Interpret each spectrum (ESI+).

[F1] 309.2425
74.0596: 6 / 81.0693: 13 C6H9+ / 93.0695: 8 C7H9+ / 95.0850: 10 C7H11+ / 107.0488: 14 C7H7O+ / 107.0841: 10 / 291.2295: 8 C19H31O2+ (loss of H2O) / 309.2417: 100 precursor
Result: Likely formula C19H32O3 ([M+H]+, ion C19H33O3+). (p = 0.90). RT = 14.6 min.
Possible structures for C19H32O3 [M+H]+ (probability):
  CCCCCc1cc(C)c(CCCCCCCCC(=O)O)o1: 0.11
  9-(3,4-dimethyl-5-butylfuran-2-yl)-nonanoic acid, CCCCc1oc(CCCCCCCCC(=O)O)c(C)c1C: 0.07
  10-(3,4-dimethyl-5-propylfuran-2-yl)decanoic acid, CCCc1oc(CCCCCCCCCC(=O)O)c(C)c1C: 0.03
  something else: 0.79

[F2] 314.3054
71.0848: 6 C5H11+ / 81.0697: 9 C6H9+ / 83.0848: 5 C6H11+ / 85.1012: 8 C6H13+ / 95.0849: 12 C7H11+ / 97.1005: 6 C7H13+ / 109.1005: 6 C8H13+ / 296.2945: 9 C19H38NO+ (loss of H2O) / 297.2785: 20 C19H37O2+ (loss of NH3) / 314.3048: 100 precursor
Result: [M+H]+, C19H39NO2, CCCCCCCCCCCCCCCCC(=O)NCCO, Heptadecanoyl Ethanolamide [level 2] Chain isomers are possible. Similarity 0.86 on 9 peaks. RT = 15.3 min

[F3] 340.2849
81.0690: 5 C6H9+ / 86.0602: 5 C4H8NO+ / 93.0699: 4 C7H9+ / 95.0849: 5 C7H11+ / 99.0802: 5 C6H11O+ / 104.0707: 7 C4H10NO2+ / 109.0640: 5 C7H9O+ / 165.1271: 16 C11H17O+ / 221.1535: 5 / 222.1563: 7 / 261.2206: 7 C18H29O+ (loss of C2H9NO2) / 280.2626: 100 C18H34NO+ (loss of C2H4O2) / 281.2663: 17 / 289.2162: 8 / 298.2730: 12 C18H36NO2+ (loss of C2H2O) / 307.2262: 44 / 308.2295: 9 / 340.2856: 5 precursor
Result: Composition C20H38NO3+; not identified further. (p = 0.96). RT = 14.9 min

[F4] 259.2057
81.0696: 8 C6H9+ / 91.0540: 100 C7H7+ / 92.0574: 9 / 95.0857: 7 C7H11+ / 105.0695: 16 C8H9+ / 115.0544: 10 C9H7+ / 117.0694: 72 C9H9+ / 118.0729: 6 / 128.0620: 6 / 129.0693: 15 C10H9+ / 131.0851: 84 C10H11+ / 132.0884: 9 / 143.0856: 9 C11H11+ / 145.1008: 5 C11H13+ / 157.1004: 13 C12H13+ / 171.1164: 12 C13H15+ (loss of C5H12O) / 259.2057: 23 precursor
Result: Composition C18H27O+; not identified further. (p = 1.00). RT = 14.9 min

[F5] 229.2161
69.0694: 7 C5H9+ / 71.0850: 15 C5H11+ / 75.0437: 7 C3H7O2+ / 81.0697: 10 C6H9+ / 83.0489: 8 C5H7O+ / 83.0851: 11 C6H11+ / 85.1009: 21 C6H13+ / 89.0592: 44 / 95.0852: 16 C7H11+ / 97.0653: 7 C6H9O+ / 97.1009: 8 C7H13+ / 103.0749: 32 C5H11O2+ / 109.1003: 6 C8H13+ / 111.1160: 6 C8H15+ / 117.0913: 14 C6H13O2+ / 131.1064: 6 C7H15O2+ (loss of C7H14) / 173.1538: 6 C10H21O2+ (loss of C4H8) / 229.2159: 100 precursor
Result: Likely formula C14H28O2 ([M+H]+, ion C14H29O2+). Class: Fatty Acyls. (p = 0.99). RT = 15.2 min.
Possible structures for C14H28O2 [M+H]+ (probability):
  Ethyl dodecanoate, CCCCCCCCCCCC(=O)OCC: 0.08
  Myristic acid, CCCCCCCCCCCCCC(=O)O: 0.07
  something else: 0.85

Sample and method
Organism or sample type: Vibrio coralliilyticus
Instrument: impact II
Preparation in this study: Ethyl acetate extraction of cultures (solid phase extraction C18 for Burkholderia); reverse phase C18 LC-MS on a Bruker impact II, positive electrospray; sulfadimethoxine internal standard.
Extract: dried (lyophilized) material
Material: bacterial culture from coral isolate
Tags: microbeMAAST, Burkholderia, Virbrio
Repository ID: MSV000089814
